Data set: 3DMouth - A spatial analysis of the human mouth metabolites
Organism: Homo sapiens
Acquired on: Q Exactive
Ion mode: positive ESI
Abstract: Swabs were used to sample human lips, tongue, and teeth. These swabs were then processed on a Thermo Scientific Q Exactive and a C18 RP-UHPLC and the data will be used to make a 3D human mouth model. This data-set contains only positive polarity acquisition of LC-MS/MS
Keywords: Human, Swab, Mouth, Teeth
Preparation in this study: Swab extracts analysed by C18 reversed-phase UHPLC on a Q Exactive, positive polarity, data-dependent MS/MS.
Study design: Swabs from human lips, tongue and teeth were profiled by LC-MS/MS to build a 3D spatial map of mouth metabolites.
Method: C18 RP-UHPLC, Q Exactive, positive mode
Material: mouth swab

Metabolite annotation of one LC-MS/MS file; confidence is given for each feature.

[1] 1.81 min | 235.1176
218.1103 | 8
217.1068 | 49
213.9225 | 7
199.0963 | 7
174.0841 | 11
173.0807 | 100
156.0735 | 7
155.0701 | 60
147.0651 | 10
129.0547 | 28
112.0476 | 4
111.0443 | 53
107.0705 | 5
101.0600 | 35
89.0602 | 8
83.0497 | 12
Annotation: Ion C10H19O6+, likely [M+H]+ of C10H18O6; structure open. Likely class: Hydroxy acids and derivatives. (p = 0.99).
Possible structures for C10H18O6 [M+H]+ (probability): 0.52 6-[2-(2-hydroxyethoxy)ethoxy]-6-oxohexanoic acid, O=C(O)CCCCC(=O)OCCOCCO; 0.18 bis(2-hydroxyethyl) hexanedioate, O=C(CCCCC(=O)OCCO)OCCO; 0.30 none of these
Peaks: m/z 83.0497 C5H7O+; m/z 89.0602 C4H9O2+; m/z 101.0600 C5H9O2+; m/z 107.0705 C4H11O3+; m/z 111.0443 C6H7O2+; m/z 129.0547 C6H9O3+; m/z 147.0651 C6H11O4+ loss of C4H8O2; m/z 173.0807 C8H13O4+ loss of C2H6O2; m/z 199.0963 C10H15O4+ loss of 2 H2O; m/z 217.1068 C10H17O5+ loss of H2O

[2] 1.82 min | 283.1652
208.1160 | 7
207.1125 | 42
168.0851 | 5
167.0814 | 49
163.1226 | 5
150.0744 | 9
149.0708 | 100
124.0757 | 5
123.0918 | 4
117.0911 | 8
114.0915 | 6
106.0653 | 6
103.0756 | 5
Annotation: Ion C14H23N2O4+, likely [M+H]+ of C14H22N2O4; structure open. Likely class: Benzene and substituted derivatives. (p = 0.99).
Peaks: m/z 103.0756 C5H11O2+; m/z 106.0653 C7H8N+; m/z 114.0915 C6H12NO+; m/z 117.0911 C6H13O2+; m/z 124.0757 C7H10NO+; m/z 149.0708 C8H9N2O+; m/z 163.1226 C10H15N2+; m/z 167.0814 C8H11N2O2+; m/z 207.1125 C11H15N2O2+ loss of C3H8O2

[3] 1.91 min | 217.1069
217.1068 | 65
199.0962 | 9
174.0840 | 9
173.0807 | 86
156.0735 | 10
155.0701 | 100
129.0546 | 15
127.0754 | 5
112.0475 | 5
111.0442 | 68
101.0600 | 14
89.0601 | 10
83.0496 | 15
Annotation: Composition C10H17O5+; not identified further. (p = 0.99).
Peaks: m/z 83.0496 C5H7O+; m/z 89.0601 C4H9O2+; m/z 101.0600 C5H9O2+; m/z 111.0442 C6H7O2+; m/z 127.0754 C7H11O2+ loss of C3H6O3; m/z 129.0546 C6H9O3+ loss of C4H8O2; m/z 173.0807 C8H13O4+ loss of C2H4O; m/z 199.0962 C10H15O4+ loss of H2O; m/z 217.1068 precursor

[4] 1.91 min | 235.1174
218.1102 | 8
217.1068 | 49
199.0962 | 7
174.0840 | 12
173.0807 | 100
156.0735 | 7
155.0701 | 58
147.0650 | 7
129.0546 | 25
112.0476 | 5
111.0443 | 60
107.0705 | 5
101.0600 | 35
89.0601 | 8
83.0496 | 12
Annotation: Ion C10H19O6+, likely [M+H]+ of C10H18O6; structure open. Likely class: Hydroxy acids and derivatives. (p = 1.00).
Possible structures for C10H18O6 [M+H]+ (probability): 0.52 6-[2-(2-hydroxyethoxy)ethoxy]-6-oxohexanoic acid, O=C(O)CCCCC(=O)OCCOCCO; 0.18 bis(2-hydroxyethyl) hexanedioate, O=C(CCCCC(=O)OCCO)OCCO; 0.30 none of these
Peaks: m/z 83.0496 C5H7O+; m/z 89.0601 C4H9O2+; m/z 101.0600 C5H9O2+; m/z 107.0705 C4H11O3+; m/z 111.0443 C6H7O2+; m/z 129.0546 C6H9O3+; m/z 147.0650 C6H11O4+ loss of C4H8O2; m/z 173.0807 C8H13O4+ loss of C2H6O2; m/z 199.0962 C10H15O4+ loss of 2 H2O; m/z 217.1068 C10H17O5+ loss of H2O

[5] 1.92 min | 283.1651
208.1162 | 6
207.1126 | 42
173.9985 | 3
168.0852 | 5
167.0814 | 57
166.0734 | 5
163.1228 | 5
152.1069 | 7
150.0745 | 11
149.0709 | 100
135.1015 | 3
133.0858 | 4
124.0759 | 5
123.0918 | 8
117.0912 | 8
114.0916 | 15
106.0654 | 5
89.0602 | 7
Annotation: Ion C14H23N2O4+, likely [M+H]+ of C14H22N2O4; structure open. Likely class: Benzene and substituted derivatives. (p = 0.98).
Peaks: m/z 106.0654 C7H8N+; m/z 114.0916 C6H12NO+; m/z 117.0912 C6H13O2+; m/z 123.0918 C7H11N2+; m/z 124.0759 C7H10NO+; m/z 149.0709 C8H9N2O+; m/z 152.1069 C9H14NO+; m/z 163.1228 C10H15N2+; m/z 167.0814 C8H11N2O2+; m/z 207.1126 C11H15N2O2+ loss of C3H8O2

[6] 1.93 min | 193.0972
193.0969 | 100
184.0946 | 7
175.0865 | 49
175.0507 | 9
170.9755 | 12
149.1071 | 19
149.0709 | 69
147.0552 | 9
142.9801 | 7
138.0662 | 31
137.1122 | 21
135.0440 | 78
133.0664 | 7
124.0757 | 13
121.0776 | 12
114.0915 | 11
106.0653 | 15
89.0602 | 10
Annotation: Composition C10H13N2O2+; not identified further. (p = 0.98).
Peaks: m/z 106.0653 C7H8N+ loss of C3H5NO2; m/z 121.0776 C7H9N2+ loss of C3H4O2; m/z 124.0757 C7H10NO+ loss of C3H3NO; m/z 133.0664 C9H9O+ loss of CH4N2O; m/z 135.0440 C8H7O2+ loss of C2H6N2; m/z 147.0552 C8H7N2O+ loss of C2H6O; m/z 149.0709 C8H9N2O+ loss of C2H4O; m/z 149.1071 C9H13N2+ loss of CO2; m/z 175.0865 C10H11N2O+ loss of H2O; m/z 193.0969 precursor

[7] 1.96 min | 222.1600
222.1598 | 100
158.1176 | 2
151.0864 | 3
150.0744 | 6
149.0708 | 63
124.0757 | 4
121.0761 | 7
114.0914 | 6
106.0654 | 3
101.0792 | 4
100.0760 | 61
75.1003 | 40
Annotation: Ion C12H20N3O+, likely [M+H]+ of C12H19N3O; structure open. Likely class: Benzene and substituted derivatives. (p = 0.98).
Possible structures for C12H19N3O [M+H]+ (probability): 0.12 3-(3-amino-4-methylphenyl)-1,1-diethylurea, CCN(CC)C(=O)Nc1ccc(C)c(N)c1; 0.11 3-(3-amino-2-methylphenyl)-1,1-diethylurea, CCN(CC)C(=O)Nc1cccc(N)c1C; 0.08 3-(5-amino-2-methylphenyl)-1,1-diethylurea, CCN(CC)C(=O)Nc1cc(N)ccc1C; 0.69 none of these
Peaks: m/z 100.0760 C5H10NO+; m/z 106.0654 C7H8N+; m/z 114.0914 C6H12NO+; m/z 121.0761 C7H9N2+; m/z 124.0757 C7H10NO+ loss of C5H10N2; m/z 149.0708 C8H9N2O+ loss of C4H11N; m/z 151.0864 C8H11N2O+ loss of C4H9N; m/z 222.1598 precursor

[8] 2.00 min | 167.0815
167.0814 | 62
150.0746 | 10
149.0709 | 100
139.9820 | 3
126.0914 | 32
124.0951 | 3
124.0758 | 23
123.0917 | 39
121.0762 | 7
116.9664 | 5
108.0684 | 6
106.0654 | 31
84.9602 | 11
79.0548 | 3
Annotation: Ion C8H11N2O2+, likely [M+H]+ of C8H10N2O2; structure open. (p = 0.97).
Peaks: m/z 106.0654 C7H8N+ loss of CH3NO2; m/z 121.0762 C7H9N2+ loss of CH2O2; m/z 123.0917 C7H11N2+ loss of CO2; m/z 124.0758 C7H10NO+ loss of HNCO; m/z 149.0709 C8H9N2O+ loss of H2O; m/z 167.0814 precursor

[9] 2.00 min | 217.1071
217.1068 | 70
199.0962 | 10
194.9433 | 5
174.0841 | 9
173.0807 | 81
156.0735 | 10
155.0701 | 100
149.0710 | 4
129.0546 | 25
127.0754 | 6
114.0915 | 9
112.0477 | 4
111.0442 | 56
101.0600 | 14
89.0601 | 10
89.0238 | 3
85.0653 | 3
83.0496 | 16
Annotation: Composition C10H17O5+; not identified further. (p = 0.99).
Peaks: m/z 83.0496 C5H7O+; m/z 89.0601 C4H9O2+; m/z 101.0600 C5H9O2+; m/z 111.0442 C6H7O2+; m/z 127.0754 C7H11O2+ loss of C3H6O3; m/z 129.0546 C6H9O3+ loss of C4H8O2; m/z 173.0807 C8H13O4+ loss of C2H4O; m/z 199.0962 C10H15O4+ loss of H2O; m/z 217.1068 precursor

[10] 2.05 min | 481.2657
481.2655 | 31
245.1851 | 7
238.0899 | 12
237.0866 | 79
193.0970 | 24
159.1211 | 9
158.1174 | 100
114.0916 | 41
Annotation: Level 4: C24H37FN4O3S | [M+H]+.
Peaks: m/z 114.0916 C6H12NO+; m/z 158.1174 C8H16NO2+; m/z 193.0970 C10H13N2O2+; m/z 237.0866 C12H14FN2S+; m/z 245.1851 C12H25N2O3+; m/z 481.2655 precursor

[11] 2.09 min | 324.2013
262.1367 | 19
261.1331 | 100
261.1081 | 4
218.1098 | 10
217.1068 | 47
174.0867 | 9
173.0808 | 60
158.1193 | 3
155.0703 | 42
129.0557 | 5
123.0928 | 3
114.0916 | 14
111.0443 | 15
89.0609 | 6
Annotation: Ion C14H30NO7+, likely [M+NH4]+ of C14H26O7; structure open. (p = 0.96).
Peaks: m/z 89.0609 C4H9O2+; m/z 111.0443 C6H7O2+; m/z 129.0557 C6H9O3+; m/z 173.0808 C8H13O4+; m/z 261.1331 C12H21O6+ loss of C2H9NO

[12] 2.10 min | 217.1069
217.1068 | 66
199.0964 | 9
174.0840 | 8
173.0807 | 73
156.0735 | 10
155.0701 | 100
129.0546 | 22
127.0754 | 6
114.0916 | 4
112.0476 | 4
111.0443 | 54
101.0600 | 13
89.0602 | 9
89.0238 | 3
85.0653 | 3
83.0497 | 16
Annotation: Composition C10H17O5+; not identified further. Possibly formed in the source. (p = 0.99).
Peaks: m/z 83.0497 C5H7O+; m/z 89.0602 C4H9O2+; m/z 101.0600 C5H9O2+; m/z 111.0443 C6H7O2+; m/z 127.0754 C7H11O2+ loss of C3H6O3; m/z 129.0546 C6H9O3+ loss of C4H8O2; m/z 173.0807 C8H13O4+ loss of C2H4O; m/z 199.0964 C10H15O4+ loss of H2O; m/z 217.1068 precursor

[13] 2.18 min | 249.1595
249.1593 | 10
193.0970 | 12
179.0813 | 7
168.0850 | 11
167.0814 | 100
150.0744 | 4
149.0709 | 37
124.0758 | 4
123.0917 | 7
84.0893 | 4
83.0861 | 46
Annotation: Ion C14H21N2O2+, likely [M+H]+ of C14H20N2O2; structure open. Likely class: Benzene and substituted derivatives. (p = 0.93).
Peaks: m/z 83.0861 C6H11+; m/z 123.0917 C7H11N2+; m/z 149.0709 C8H9N2O+; m/z 167.0814 C8H11N2O2+ loss of C6H10; m/z 179.0813 C9H11N2O2+ loss of C5H10; m/z 193.0970 C10H13N2O2+ loss of C4H8; m/z 249.1593 precursor

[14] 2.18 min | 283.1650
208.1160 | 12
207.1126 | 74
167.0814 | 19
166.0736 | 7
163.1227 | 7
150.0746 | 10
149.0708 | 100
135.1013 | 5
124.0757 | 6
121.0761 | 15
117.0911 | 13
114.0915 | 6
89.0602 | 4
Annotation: Ion C14H23N2O4+, likely [M+H]+ of C14H22N2O4; structure open. Likely class: Benzene and substituted derivatives. (p = 0.99).
Peaks: m/z 114.0915 C6H12NO+; m/z 117.0911 C6H13O2+; m/z 121.0761 C7H9N2+; m/z 124.0757 C7H10NO+; m/z 135.1013 C6H15O3+; m/z 149.0708 C8H9N2O+; m/z 163.1227 C10H15N2+; m/z 167.0814 C8H11N2O2+; m/z 207.1126 C11H15N2O2+ loss of C3H8O2

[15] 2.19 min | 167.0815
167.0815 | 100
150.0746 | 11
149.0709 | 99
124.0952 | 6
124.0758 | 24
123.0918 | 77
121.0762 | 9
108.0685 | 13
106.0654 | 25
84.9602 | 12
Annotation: Composition C8H11N2O2+; not identified further. (p = 1.00).
Peaks: m/z 106.0654 C7H8N+ loss of CH3NO2; m/z 108.0685 C6H8N2+•; m/z 121.0762 C7H9N2+ loss of CH2O2; m/z 123.0918 C7H11N2+ loss of CO2; m/z 124.0758 C7H10NO+ loss of HNCO; m/z 149.0709 C8H9N2O+ loss of H2O; m/z 167.0815 precursor

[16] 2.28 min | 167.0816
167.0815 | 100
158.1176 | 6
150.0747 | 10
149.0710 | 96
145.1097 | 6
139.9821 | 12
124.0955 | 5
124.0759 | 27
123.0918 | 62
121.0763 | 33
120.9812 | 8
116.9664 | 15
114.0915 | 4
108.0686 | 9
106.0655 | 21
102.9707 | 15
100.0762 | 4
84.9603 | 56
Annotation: Ion C8H11N2O2+, likely [M+H]+ of C8H10N2O2; structure open. (p = 0.96).
Peaks: m/z 100.0762 C5H10NO+ loss of C3HNO; m/z 106.0655 C7H8N+ loss of CH3NO2; m/z 121.0763 C7H9N2+ loss of CH2O2; m/z 123.0918 C7H11N2+ loss of CO2; m/z 124.0759 C7H10NO+ loss of HNCO; m/z 149.0710 C8H9N2O+ loss of H2O; m/z 167.0815 precursor

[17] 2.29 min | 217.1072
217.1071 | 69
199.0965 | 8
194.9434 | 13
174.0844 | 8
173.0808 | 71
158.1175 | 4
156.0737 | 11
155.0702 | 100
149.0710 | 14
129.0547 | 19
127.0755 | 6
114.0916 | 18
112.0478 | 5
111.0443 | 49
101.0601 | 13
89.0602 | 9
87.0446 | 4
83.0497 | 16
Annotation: Composition C10H17O5+; not identified further. (p = 0.99).
Peaks: m/z 83.0497 C5H7O+; m/z 89.0602 C4H9O2+; m/z 101.0601 C5H9O2+; m/z 111.0443 C6H7O2+; m/z 127.0755 C7H11O2+ loss of C3H6O3; m/z 129.0547 C6H9O3+ loss of C4H8O2; m/z 173.0808 C8H13O4+ loss of C2H4O; m/z 199.0965 C10H15O4+ loss of H2O; m/z 217.1071 precursor

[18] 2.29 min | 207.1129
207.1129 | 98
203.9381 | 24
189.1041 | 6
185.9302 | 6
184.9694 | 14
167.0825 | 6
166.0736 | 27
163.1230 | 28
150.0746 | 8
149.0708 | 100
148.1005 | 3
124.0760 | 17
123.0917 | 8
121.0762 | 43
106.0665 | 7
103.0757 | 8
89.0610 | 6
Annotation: Composition C11H15N2O2+; not identified further. Likely class: Benzene and substituted derivatives. (p = 1.00).
Peaks: m/z 103.0757 C5H11O2+; m/z 106.0665 C7H8N+; m/z 121.0762 C7H9N2+ loss of C4H6O2; m/z 123.0917 C7H11N2+ loss of C4H4O2; m/z 124.0760 C7H10NO+ loss of C4H5NO; m/z 149.0708 C8H9N2O+ loss of C3H6O; m/z 163.1230 C10H15N2+ loss of CO2; m/z 166.0736 C8H10N2O2+•; m/z 167.0825 C8H11N2O2+ loss of C3H4; m/z 189.1041 C11H13N2O+ loss of H2O; m/z 207.1129 precursor

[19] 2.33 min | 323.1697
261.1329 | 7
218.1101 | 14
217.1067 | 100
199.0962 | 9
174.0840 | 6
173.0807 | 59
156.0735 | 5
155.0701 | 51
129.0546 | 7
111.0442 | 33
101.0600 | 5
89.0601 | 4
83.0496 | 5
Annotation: Composition C14H27O8+; not identified further. Likely class: Fatty Acyls. (p = 0.98).
Peaks: m/z 83.0496 C5H7O+; m/z 89.0601 C4H9O2+; m/z 101.0600 C5H9O2+; m/z 111.0442 C6H7O2+; m/z 129.0546 C6H9O3+; m/z 173.0807 C8H13O4+; m/z 217.1067 C10H17O5+; m/z 261.1329 C12H21O6+ loss of C2H6O2

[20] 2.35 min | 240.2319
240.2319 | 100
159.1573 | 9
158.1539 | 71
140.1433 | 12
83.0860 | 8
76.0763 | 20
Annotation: Ion C15H30NO+, likely [M+H]+ of C15H29NO; structure open. Likely class: Organonitrogen compounds. (p = 0.96).
Possible structures for C15H29NO [M+H]+ (probability): 0.07 N-(2-cyclohexyloxypropyl)cyclohexanamine, CC(CNC1CCCCC1)OC1CCCCC1; 0.06 1-(dicyclohexylamino)propan-2-ol, CC(O)CN(C1CCCCC1)C1CCCCC1; 0.06 N-(2-cyclohexyloxyethyl)-N-methylcyclohexanamine, CN(CCOC1CCCCC1)C1CCCCC1; 0.81 none of these
Peaks: m/z 76.0763 C3H10NO+; m/z 83.0860 C6H11+; m/z 140.1433 C9H18N+; m/z 158.1539 C9H20NO+ loss of C6H10; m/z 240.2319 precursor

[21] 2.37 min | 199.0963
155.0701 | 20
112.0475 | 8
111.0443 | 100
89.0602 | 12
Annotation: Composition C10H15O4+; not identified further. (p = 1.00).
Peaks: m/z 89.0602 C4H9O2+; m/z 111.0443 C6H7O2+ loss of C4H8O2

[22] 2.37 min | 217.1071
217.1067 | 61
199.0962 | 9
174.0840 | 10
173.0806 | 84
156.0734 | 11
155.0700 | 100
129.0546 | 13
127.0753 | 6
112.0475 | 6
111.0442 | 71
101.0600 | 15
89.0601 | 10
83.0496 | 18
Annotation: Composition C10H17O5+; not identified further. (p = 0.99).
Peaks: m/z 83.0496 C5H7O+; m/z 89.0601 C4H9O2+; m/z 101.0600 C5H9O2+; m/z 111.0442 C6H7O2+; m/z 127.0753 C7H11O2+ loss of C3H6O3; m/z 129.0546 C6H9O3+ loss of C4H8O2; m/z 173.0806 C8H13O4+ loss of C2H4O; m/z 199.0962 C10H15O4+ loss of H2O; m/z 217.1067 precursor

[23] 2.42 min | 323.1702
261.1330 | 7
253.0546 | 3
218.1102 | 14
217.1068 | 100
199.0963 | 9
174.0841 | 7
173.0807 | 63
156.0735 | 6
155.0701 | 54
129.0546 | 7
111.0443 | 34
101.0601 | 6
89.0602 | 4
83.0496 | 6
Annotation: Composition C14H27O8+; not identified further. Likely class: Fatty Acyls. (p = 0.98).
Peaks: m/z 83.0496 C5H7O+; m/z 89.0602 C4H9O2+; m/z 101.0601 C5H9O2+; m/z 111.0443 C6H7O2+; m/z 129.0546 C6H9O3+; m/z 173.0807 C8H13O4+; m/z 217.1068 C10H17O5+; m/z 261.1330 C12H21O6+ loss of C2H6O2

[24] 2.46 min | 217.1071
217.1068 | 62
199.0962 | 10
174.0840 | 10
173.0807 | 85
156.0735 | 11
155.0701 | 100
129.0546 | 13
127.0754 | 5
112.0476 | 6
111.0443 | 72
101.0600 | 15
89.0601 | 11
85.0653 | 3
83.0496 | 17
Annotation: Composition C10H17O5+; not identified further. (p = 0.99).
Peaks: m/z 83.0496 C5H7O+; m/z 89.0601 C4H9O2+; m/z 101.0600 C5H9O2+; m/z 111.0443 C6H7O2+; m/z 127.0754 C7H11O2+ loss of C3H6O3; m/z 129.0546 C6H9O3+ loss of C4H8O2; m/z 173.0807 C8H13O4+ loss of C2H4O; m/z 199.0962 C10H15O4+ loss of H2O; m/z 217.1068 precursor

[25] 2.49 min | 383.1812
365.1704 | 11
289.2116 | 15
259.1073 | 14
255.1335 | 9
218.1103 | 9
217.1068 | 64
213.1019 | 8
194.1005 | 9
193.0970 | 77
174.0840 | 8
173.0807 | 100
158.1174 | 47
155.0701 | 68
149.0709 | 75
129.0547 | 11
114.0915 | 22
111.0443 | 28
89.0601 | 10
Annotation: Ion C18H27N2O7+, likely [M+H]+ of C18H26N2O7; structure open. Likely class: Benzene and substituted derivatives. (p = 0.96).
Peaks: m/z 89.0601 C4H9O2+; m/z 111.0443 C6H7O2+; m/z 114.0915 C6H12NO+; m/z 129.0547 C6H9O3+; m/z 149.0709 C8H9N2O+; m/z 158.1174 C8H16NO2+; m/z 173.0807 C8H13O4+; m/z 193.0970 C10H13N2O2+; m/z 217.1068 C10H17O5+; m/z 255.1335 C12H19N2O4+; m/z 259.1073 C11H17NO6+•; m/z 365.1704 C18H25N2O6+ loss of H2O

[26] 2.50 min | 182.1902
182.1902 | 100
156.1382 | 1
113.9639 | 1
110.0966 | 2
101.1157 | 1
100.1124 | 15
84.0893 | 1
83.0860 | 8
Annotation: Composition C12H24N+; not identified further. Likely class: Organonitrogen compounds. (p = 1.00).
Peaks: m/z 83.0860 C6H11+ loss of C6H13N; m/z 100.1124 C6H14N+ loss of C6H10; m/z 110.0966 C7H12N+ loss of C5H12; m/z 182.1902 precursor

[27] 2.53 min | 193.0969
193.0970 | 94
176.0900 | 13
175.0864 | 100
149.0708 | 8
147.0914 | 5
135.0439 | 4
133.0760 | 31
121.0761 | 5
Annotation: Composition C10H13N2O2+; not identified further. (p = 1.00).
Peaks: m/z 121.0761 C7H9N2+ loss of C3H4O2; m/z 133.0760 C8H9N2+ loss of C2H4O2; m/z 147.0914 C9H11N2+ loss of CH2O2; m/z 149.0708 C8H9N2O+ loss of C2H4O; m/z 175.0864 C10H11N2O+ loss of H2O; m/z 193.0970 precursor

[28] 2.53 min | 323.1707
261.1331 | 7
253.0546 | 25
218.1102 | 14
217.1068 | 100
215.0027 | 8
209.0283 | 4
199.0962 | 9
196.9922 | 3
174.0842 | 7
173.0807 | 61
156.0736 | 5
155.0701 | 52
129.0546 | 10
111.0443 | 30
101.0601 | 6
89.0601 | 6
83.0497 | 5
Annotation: Composition C14H27O8+; not identified further. Likely class: Fatty Acyls. (p = 0.98).
Peaks: m/z 83.0497 C5H7O+; m/z 89.0601 C4H9O2+; m/z 101.0601 C5H9O2+; m/z 111.0443 C6H7O2+; m/z 129.0546 C6H9O3+; m/z 173.0807 C8H13O4+; m/z 217.1068 C10H17O5+; m/z 261.1331 C12H21O6+ loss of C2H6O2

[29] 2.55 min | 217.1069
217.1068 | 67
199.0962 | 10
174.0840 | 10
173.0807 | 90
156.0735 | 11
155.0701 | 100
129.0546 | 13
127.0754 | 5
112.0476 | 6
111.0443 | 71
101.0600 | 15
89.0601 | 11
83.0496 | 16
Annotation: Composition C10H17O5+; not identified further. Possibly formed in the source. (p = 0.99).
Peaks: m/z 83.0496 C5H7O+; m/z 89.0601 C4H9O2+; m/z 101.0600 C5H9O2+; m/z 111.0443 C6H7O2+; m/z 127.0754 C7H11O2+ loss of C3H6O3; m/z 129.0546 C6H9O3+ loss of C4H8O2; m/z 173.0807 C8H13O4+ loss of C2H4O; m/z 199.0962 C10H15O4+ loss of H2O; m/z 217.1068 precursor
